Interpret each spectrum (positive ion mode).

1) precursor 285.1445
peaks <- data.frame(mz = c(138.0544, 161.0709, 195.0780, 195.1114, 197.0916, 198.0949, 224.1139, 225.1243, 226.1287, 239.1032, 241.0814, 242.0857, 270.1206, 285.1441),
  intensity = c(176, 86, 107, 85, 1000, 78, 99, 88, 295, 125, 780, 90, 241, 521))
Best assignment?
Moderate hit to Palythene, CC=CNC1=C(OC)C(=NCC(=O)O)CC(O)(CO)C1; C13H20N2O5 as [M+H]+. The formula is firmer than the structure. The spectrum does not separate it from CCC=NC1=C(OC)C(=NCC(=O)O)CC(O)(CO)C1. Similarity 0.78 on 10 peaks. RT = 30 s.
Fragment ions: m/z 138.0544 C7H8NO2+; m/z 197.0916 C9H13N2O3+; m/z 239.1032 C11H15N2O4+; m/z 241.0814 C10H13N2O5+; m/z 270.1206 C12H18N2O5+•; m/z 285.1441 C13H21N2O5+ (precursor)

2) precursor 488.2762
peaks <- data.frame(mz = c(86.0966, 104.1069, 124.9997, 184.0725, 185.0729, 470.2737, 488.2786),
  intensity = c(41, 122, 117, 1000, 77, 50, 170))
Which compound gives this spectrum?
lysophosphatidylcholine; LPC 16:4; C24H42NO7P; [M+H]+. Double-bond position and branching are not determined. RT = 348 s.
Fragment ions: m/z 86.0966 C5H12N+; m/z 104.1069 C5H14NO+; m/z 124.9997 C2H6O4P+; m/z 488.2786 C24H43NO7P+ (precursor)

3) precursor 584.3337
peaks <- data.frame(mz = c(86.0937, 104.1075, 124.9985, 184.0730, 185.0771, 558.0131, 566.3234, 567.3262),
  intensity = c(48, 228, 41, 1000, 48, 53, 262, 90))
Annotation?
Likely formula C30H50NO8P ([M+H]+, ion C30H51NO8P+). RT = 351 s.
Fragment ions: m/z 104.1075 C5H14NO+; m/z 566.3234 C30H49NO7P+

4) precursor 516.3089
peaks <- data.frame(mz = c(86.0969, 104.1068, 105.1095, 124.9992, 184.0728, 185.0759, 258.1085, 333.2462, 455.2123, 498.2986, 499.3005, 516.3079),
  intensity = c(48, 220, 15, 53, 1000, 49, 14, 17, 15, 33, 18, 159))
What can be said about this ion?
[M+H]+ of LPC 18:4, C26H46NO7P (rule-based lipid annotation). The chain is known only by its carbons and double bonds. RT = 377 s.
Fragment ions: m/z 86.0969 C5H12N+; m/z 104.1068 C5H14NO+; m/z 124.9992 C2H6O4P+; m/z 516.3079 C26H47NO7P+ (precursor)

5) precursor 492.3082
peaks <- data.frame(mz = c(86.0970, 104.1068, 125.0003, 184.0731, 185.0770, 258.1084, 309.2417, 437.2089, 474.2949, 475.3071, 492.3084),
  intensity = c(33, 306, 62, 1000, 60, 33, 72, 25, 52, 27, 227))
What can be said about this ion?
[M+H]+ of LPC 16:2, C24H46NO7P (rule-based lipid annotation). Double-bond position and branching are not determined. RT = 377 s.
Fragment ions: m/z 104.1068 C5H14NO+; m/z 125.0003 C2H6O4P+; m/z 309.2417 C19H33O3+; m/z 492.3084 C24H47NO7P+ (precursor)

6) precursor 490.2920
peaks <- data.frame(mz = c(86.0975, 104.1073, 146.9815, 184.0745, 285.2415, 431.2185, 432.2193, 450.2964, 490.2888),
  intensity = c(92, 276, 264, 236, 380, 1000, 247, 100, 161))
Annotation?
[M+Na]+ of C22H46NO7P. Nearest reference: LPC 14:0; the fit is partial. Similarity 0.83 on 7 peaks. RT = 386 s.
Fragment ions: m/z 104.1073 C5H14NO+; m/z 146.9815 C2H5NaO4P+; m/z 285.2415 C17H33O3+; m/z 431.2185 C19H37NaO7P+; m/z 490.2888 C22H46NNaO7P+ (precursor)

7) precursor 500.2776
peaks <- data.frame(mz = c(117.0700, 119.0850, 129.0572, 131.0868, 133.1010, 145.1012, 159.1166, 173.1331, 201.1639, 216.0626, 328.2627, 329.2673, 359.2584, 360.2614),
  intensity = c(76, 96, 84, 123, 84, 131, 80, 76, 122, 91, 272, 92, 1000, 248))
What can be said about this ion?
Fragments are those of a lysophosphatidylethanolamine. Mass fits LPE 20:5, C25H42NO7P, as [M+H]+. RT = 390 s.
Fragment ions: m/z 117.0700 C9H9+; m/z 119.0850 C9H11+; m/z 133.1010 C10H13+; m/z 145.1012 C11H13+; m/z 159.1166 C12H15+; m/z 173.1331 C13H17+; m/z 201.1639 C15H21+; m/z 216.0626 C5H15NO6P+; m/z 328.2627 C22H34NO+; m/z 359.2584 C23H35O3+

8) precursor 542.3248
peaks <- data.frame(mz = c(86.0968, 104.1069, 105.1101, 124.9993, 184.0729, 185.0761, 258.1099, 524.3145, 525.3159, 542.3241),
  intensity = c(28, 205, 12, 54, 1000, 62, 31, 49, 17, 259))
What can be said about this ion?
LPC 20:5, C28H48NO7P, [M+H]+; lysophosphatidylcholine by its class-specific fragments. The chain is known only by its carbons and double bonds. RT = 392 s.
Fragment ions: m/z 104.1069 C5H14NO+; m/z 124.9993 C2H6O4P+; m/z 524.3145 C28H47NO6P+; m/z 542.3241 C28H49NO7P+ (precursor)

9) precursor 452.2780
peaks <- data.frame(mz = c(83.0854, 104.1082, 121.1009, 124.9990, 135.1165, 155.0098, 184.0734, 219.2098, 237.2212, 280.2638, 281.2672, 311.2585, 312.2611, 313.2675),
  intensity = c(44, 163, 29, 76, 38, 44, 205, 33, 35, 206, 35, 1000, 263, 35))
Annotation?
Ion formula C21H43NO7P+; adduct and structure open. Likely class: Glycerophospholipids. RT = 395 s.
Fragment ions: m/z 83.0854 C6H11+; m/z 124.9990 C2H6O4P+; m/z 155.0098 C3H8O5P+; m/z 280.2638 C18H34NO+; m/z 311.2585 C19H35O3+

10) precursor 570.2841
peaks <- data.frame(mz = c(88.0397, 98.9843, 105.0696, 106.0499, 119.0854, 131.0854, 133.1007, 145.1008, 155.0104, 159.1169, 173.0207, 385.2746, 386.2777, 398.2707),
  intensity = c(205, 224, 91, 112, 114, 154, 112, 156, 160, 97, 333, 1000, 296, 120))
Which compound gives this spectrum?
Lipid LPS 22:6 (C28H44NO9P, [M+H]+), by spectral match. Double-bond position and branching are not determined. RT = 403 s.
Fragment ions: m/z 98.9843 H4O4P+; m/z 105.0696 C8H9+; m/z 106.0499 C3H8NO3+; m/z 119.0854 C9H11+; m/z 131.0854 C10H11+; m/z 133.1007 C10H13+; m/z 145.1008 C11H13+; m/z 155.0104 C3H8O5P+; m/z 159.1169 C12H15+; m/z 173.0207 C3H10O6P+; m/z 385.2746 C25H37O3+; m/z 398.2707 C25H36NO3+

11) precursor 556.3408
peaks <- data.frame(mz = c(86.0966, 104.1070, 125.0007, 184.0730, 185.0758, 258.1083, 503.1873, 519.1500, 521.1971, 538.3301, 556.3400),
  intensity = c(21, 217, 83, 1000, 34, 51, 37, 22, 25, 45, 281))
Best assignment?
[M+H]+ of LPC 21:5, C29H50NO7P (rule-based lipid annotation). The chain is known only by its carbons and double bonds. RT = 407 s.
Fragment ions: m/z 104.1070 C5H14NO+; m/z 125.0007 C2H6O4P+; m/z 538.3301 C29H49NO6P+; m/z 556.3400 C29H51NO7P+ (precursor)

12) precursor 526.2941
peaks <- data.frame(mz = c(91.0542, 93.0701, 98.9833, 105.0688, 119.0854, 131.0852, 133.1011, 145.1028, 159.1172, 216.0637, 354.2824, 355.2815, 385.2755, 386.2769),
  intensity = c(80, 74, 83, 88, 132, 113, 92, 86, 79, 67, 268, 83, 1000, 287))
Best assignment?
Level 3: LPE 22:6 | C27H44NO7P | [M+H]+. RT = 410 s.
Fragment ions: m/z 91.0542 C7H7+; m/z 93.0701 C7H9+; m/z 98.9833 H4O4P+; m/z 119.0854 C9H11+; m/z 131.0852 C10H11+; m/z 133.1011 C10H13+; m/z 159.1172 C12H15+; m/z 216.0637 C5H15NO6P+; m/z 385.2755 C25H37O3+

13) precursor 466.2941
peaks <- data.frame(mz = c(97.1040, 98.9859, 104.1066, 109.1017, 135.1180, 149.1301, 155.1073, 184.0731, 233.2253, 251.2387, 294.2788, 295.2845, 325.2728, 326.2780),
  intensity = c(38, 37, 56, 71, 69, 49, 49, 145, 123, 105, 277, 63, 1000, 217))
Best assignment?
Ion formula C22H45NO7P+; adduct and structure open. RT = 413 s.
Fragment ions: m/z 104.1066 C5H14NO+; m/z 109.1017 C8H13+; m/z 155.1073 C9H15O2+; m/z 233.2253 C17H29+; m/z 294.2788 C19H36NO+; m/z 325.2728 C20H37O3+

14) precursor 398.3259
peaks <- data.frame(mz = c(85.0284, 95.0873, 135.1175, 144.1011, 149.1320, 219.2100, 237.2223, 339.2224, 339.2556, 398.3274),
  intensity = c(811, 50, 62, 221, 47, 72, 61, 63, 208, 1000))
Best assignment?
acylcarnitine; CAR 16:1; C23H43NO4; [M+H]+. The chain is known only by its carbons and double bonds. RT = 416 s.
Fragment ions: m/z 85.0284 C4H5O2+; m/z 135.1175 C10H15+; m/z 144.1011 C7H14NO2+; m/z 149.1320 C11H17+; m/z 219.2100 C16H27+; m/z 237.2223 C16H29O+; m/z 398.3274 C23H44NO4+ (precursor)

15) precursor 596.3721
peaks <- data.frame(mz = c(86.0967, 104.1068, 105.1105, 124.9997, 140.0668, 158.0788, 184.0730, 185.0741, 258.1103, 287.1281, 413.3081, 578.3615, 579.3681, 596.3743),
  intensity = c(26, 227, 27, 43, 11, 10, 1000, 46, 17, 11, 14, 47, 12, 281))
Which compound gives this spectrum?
Level 3: LPC 24:6 | C32H54NO7P | [M+H]+. Double-bond position and branching are not determined. RT = 434 s.
Fragment ions: m/z 104.1068 C5H14NO+; m/z 124.9997 C2H6O4P+; m/z 578.3615 C32H53NO6P+; m/z 596.3743 C32H55NO7P+ (precursor)

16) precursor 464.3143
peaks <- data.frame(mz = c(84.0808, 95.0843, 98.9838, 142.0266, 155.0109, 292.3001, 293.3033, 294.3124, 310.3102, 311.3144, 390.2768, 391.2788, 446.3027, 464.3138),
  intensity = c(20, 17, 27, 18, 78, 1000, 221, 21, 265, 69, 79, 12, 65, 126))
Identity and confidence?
Likely formula C23H46NO6P ([M+H]+, ion C23H47NO6P+). RT = 439 s.
Possible structures for C23H46NO6P [M+H]+ (probability): CCCCCC=CCC=CCCCCCCCCNCCOP(=O)(O)OCC(O)CO (in silico), p=0.14; other, p=0.86
Fragment ions: m/z 155.0109 C3H8O5P+; m/z 292.3001 C20H38N+; m/z 310.3102 C20H40NO+; m/z 390.2768 C20H41NO4P+; m/z 446.3027 C23H45NO5P+; m/z 464.3138 C23H47NO6P+ (precursor)

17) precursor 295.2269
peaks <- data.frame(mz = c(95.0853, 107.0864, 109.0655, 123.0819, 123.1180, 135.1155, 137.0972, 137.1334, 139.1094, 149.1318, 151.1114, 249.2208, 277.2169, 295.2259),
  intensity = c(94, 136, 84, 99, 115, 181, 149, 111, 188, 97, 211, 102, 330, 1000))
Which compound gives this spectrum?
Ion formula C18H31O3+; adduct and structure open. RT = 483 s.
Fragment ions: m/z 95.0853 C7H11+; m/z 107.0864 C8H11+; m/z 109.0655 C7H9O+; m/z 137.1334 C10H17+; m/z 149.1318 C11H17+; m/z 151.1114 C10H15O+; m/z 249.2208 C17H29O+; m/z 277.2169 C18H29O2+; m/z 295.2259 C18H31O3+ (precursor)

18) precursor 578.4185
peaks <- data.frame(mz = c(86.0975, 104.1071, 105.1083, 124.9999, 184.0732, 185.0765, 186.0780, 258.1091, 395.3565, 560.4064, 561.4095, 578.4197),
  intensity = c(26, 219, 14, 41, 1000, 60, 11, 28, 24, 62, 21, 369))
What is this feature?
lysophosphatidylcholine; LPC 22:1; C30H60NO7P; [M+H]+. RT = 506 s.
Fragment ions: m/z 104.1071 C5H14NO+; m/z 124.9999 C2H6O4P+; m/z 560.4064 C30H59NO6P+; m/z 578.4197 C30H61NO7P+ (precursor)

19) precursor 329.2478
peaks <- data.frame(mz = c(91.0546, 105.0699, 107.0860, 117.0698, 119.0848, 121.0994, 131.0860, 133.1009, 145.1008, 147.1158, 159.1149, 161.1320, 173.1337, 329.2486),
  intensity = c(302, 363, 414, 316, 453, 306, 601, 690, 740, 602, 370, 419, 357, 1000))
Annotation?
Ion formula C22H33O2+; adduct and structure open. RT = 506 s.
Fragment ions: m/z 91.0546 C7H7+; m/z 105.0699 C8H9+; m/z 107.0860 C8H11+; m/z 117.0698 C9H9+; m/z 119.0848 C9H11+; m/z 131.0860 C10H11+; m/z 133.1009 C10H13+; m/z 145.1008 C11H13+; m/z 147.1158 C11H15+; m/z 161.1320 C12H17+; m/z 329.2486 C22H33O2+ (precursor)

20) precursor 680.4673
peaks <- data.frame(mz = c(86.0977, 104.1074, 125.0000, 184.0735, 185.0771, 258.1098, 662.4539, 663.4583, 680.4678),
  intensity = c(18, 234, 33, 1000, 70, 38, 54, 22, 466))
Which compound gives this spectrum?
Level 3: PC O-30:6 | C38H66NO7P | [M+H]+. Sum composition; the individual chains are not resolved. RT = 524 s.
Fragment ions: m/z 104.1074 C5H14NO+; m/z 662.4539 C38H65NO6P+; m/z 680.4678 C38H67NO7P+ (precursor)

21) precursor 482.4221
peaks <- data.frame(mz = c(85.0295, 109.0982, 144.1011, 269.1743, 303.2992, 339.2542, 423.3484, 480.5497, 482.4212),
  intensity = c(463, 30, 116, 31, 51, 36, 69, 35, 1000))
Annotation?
acylcarnitine; CAR 22:1; C29H55NO4; [M+H]+. RT = 527 s.
Fragment ions: m/z 144.1011 C7H14NO2+; m/z 269.1743 C15H25O4+; m/z 339.2542 C20H35O4+; m/z 423.3484 C26H47O4+; m/z 482.4212 C29H56NO4+ (precursor)

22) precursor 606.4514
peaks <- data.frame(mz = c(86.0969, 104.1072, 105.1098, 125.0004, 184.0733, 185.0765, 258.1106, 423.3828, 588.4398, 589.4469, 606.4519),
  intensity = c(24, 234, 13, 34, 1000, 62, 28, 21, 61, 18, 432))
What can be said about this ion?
[M+H]+ of LPC 24:1, C32H64NO7P (rule-based lipid annotation). Double-bond position and branching are not determined. RT = 547 s.
Fragment ions: m/z 104.1072 C5H14NO+; m/z 588.4398 C32H63NO6P+; m/z 606.4519 C32H65NO7P+ (precursor)

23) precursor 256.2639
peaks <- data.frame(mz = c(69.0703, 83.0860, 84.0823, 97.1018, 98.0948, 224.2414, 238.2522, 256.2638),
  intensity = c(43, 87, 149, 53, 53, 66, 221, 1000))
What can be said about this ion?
Likely formula C16H33NO ([M+H]+, ion C16H34NO+). RT = 557 s.
Fragment ions: m/z 69.0703 C5H9+; m/z 83.0860 C6H11+; m/z 97.1018 C7H13+; m/z 238.2522 C16H32N+; m/z 256.2638 C16H34NO+ (precursor)

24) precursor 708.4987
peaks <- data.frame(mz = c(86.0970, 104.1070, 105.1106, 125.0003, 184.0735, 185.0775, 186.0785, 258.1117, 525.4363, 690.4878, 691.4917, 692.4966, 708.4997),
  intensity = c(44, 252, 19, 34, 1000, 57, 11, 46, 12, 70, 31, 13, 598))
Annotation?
ether phosphatidylcholine; PC O-32:6; C40H70NO7P; [M+H]+. Only the total of carbons and double bonds is known. RT = 560 s.
Fragment ions: m/z 86.0970 C5H12N+; m/z 104.1070 C5H14NO+; m/z 258.1117 C15H16NO3+; m/z 690.4878 C40H69NO6P+; m/z 708.4997 C40H71NO7P+ (precursor)

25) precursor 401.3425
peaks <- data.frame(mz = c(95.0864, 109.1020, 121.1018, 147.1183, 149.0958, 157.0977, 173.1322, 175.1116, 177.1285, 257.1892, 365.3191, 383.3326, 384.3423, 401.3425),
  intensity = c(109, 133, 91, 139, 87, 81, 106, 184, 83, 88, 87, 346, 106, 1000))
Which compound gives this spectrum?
Likely formula C27H44O2 ([M+H]+, ion C27H45O2+). RT = 568 s.
Possible structures for C27H44O2 [M+H]+ (probability): alfacalcidol, C=C1C(=CC=C2CCCC3(C)C2CCC3C(C)CCCC(C)C)CC(O)CC1O, p=0.27; 7-Oxocholesterol, CC(C)CCCC(C)C1CCC2C3C(=O)C=C4CC(O)CCC4(C)C3CCC12C, p=0.06; 3beta-hydroxy-5-cholesten-26-al, CC(C=O)CCCC(C)C1CCC2C3CC=C4CC(O)CCC4(C)C3CCC12C, p=0.06; CC(C)CCCC(C)C1CCC2C3CC=C4CC(O)CC(=O)C4(C)C3CCC12C, p=0.04; 25-epoxycholesterol, CC(CCC1OC1(C)C)C1CCC2C3CC=C4CC(O)CCC4(C)C3CCC12C, p=0.03; other, p=0.54
Fragment ions: m/z 95.0864 C7H11+; m/z 109.1020 C8H13+; m/z 121.1018 C9H13+; m/z 149.0958 C10H13O+; m/z 173.1322 C13H17+; m/z 175.1116 C12H15O+; m/z 257.1892 C18H25O+; m/z 365.3191 C27H41+; m/z 383.3326 C27H43O+; m/z 401.3425 C27H45O2+ (precursor)

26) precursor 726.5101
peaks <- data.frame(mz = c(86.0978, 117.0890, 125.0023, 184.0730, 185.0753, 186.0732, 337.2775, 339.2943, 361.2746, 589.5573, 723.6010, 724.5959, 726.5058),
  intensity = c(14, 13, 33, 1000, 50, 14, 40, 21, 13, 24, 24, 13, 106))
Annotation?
phosphatidylcholine; PC 32:4; C40H72NO8P; [M+H]+. Sum composition; the individual chains are not resolved. RT = 583 s

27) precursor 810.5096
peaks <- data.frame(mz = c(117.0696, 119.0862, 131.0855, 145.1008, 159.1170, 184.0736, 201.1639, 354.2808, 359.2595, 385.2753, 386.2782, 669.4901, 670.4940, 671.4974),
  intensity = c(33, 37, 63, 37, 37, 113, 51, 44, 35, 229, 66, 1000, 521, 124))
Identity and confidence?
Ion formula C47H73NO8P+; adduct and structure open. RT = 586 s.
Fragment ions: m/z 131.0855 C10H11+; m/z 201.1639 C15H21+; m/z 354.2808 C24H36NO+; m/z 385.2753 C25H37O3+; m/z 669.4901 C45H65O4+; m/z 670.4940 C41H69NO4P+

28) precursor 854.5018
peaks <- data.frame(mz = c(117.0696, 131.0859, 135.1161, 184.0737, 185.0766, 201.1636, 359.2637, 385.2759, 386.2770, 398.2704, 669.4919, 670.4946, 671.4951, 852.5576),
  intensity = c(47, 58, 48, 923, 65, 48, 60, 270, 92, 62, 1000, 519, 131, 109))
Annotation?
phosphatidylserine; PS 42:11; C48H72NO10P; [M+H]+. Only the total of carbons and double bonds is known. RT = 592 s.
Fragment ions: m/z 117.0696 C9H9+; m/z 131.0859 C10H11+; m/z 135.1161 C10H15+; m/z 201.1636 C15H21+; m/z 398.2704 C25H36NO3+; m/z 670.4946 C41H69NO4P+

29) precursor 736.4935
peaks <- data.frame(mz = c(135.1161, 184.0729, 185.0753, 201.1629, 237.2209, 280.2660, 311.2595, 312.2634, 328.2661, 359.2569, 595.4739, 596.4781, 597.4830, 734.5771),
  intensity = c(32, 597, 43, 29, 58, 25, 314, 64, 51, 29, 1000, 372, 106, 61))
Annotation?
Ion formula C41H71NO8P+; adduct and structure open. RT = 593 s.
Fragment ions: m/z 237.2209 C16H29O+; m/z 311.2595 C19H35O3+; m/z 595.4739 C39H63O4+

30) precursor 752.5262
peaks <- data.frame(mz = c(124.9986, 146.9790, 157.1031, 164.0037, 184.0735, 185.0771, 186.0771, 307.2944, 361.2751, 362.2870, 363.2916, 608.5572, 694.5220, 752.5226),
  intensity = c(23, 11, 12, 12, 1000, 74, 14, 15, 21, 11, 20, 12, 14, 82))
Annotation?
phosphatidylcholine; PC 34:5; C42H74NO8P; [M+H]+. Only the total of carbons and double bonds is known. RT = 594 s

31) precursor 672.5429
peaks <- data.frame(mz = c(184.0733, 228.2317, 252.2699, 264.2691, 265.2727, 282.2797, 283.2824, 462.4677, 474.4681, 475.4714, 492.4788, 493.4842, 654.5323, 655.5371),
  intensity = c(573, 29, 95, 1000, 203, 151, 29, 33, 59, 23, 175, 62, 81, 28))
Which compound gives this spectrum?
[M+H]+ of HexCer 18:1;O2/14:0, C38H73NO8 (rule-based lipid annotation). Double-bond positions are not determined. RT = 595 s.
Fragment ions: m/z 252.2699 C17H34N+; m/z 264.2691 C18H34N+; m/z 282.2797 C18H36NO+; m/z 474.4681 C32H60NO+; m/z 492.4788 C32H62NO2+; m/z 654.5323 C38H72NO7+

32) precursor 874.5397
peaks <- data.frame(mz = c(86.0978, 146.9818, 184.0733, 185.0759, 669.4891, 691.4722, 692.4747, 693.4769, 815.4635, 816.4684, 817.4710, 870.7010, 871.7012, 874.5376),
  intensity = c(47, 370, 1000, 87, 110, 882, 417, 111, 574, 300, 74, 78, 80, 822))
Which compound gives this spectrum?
Ion formula C50H78NNaO8P+; adduct and structure open. RT = 595 s.
Fragment ions: m/z 146.9818 C2H5NaO4P+; m/z 815.4635 C47H69NaO8P+; m/z 816.4684 C47H70NaO8P+•; m/z 874.5376 C50H78NNaO8P+ (precursor)

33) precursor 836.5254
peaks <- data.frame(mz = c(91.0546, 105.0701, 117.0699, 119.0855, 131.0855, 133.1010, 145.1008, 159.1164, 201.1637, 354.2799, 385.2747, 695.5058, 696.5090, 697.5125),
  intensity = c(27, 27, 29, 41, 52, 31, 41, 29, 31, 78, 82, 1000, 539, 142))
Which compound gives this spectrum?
[M+H]+ of PE 44:12, C49H74NO8P (rule-based lipid annotation). RT = 599 s.
Fragment ions: m/z 119.0855 C9H11+; m/z 131.0855 C10H11+; m/z 145.1008 C11H13+; m/z 354.2799 C24H36NO+; m/z 385.2747 C25H37O3+; m/z 695.5058 C47H67O4+; m/z 696.5090 C43H71NO4P+

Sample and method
Source given for the study: food metagenome
Instrument: maXis
Study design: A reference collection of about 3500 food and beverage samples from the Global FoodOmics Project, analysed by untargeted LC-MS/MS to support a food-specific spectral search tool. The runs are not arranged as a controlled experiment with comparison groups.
Run details: method: C18 RP-UHPLC, Bruker maXis Impact Q-TOF, positive mode LC-MS/MS; extract: ethanol; material: food and beverage
Dataset: Global Foodomics dataset 3500
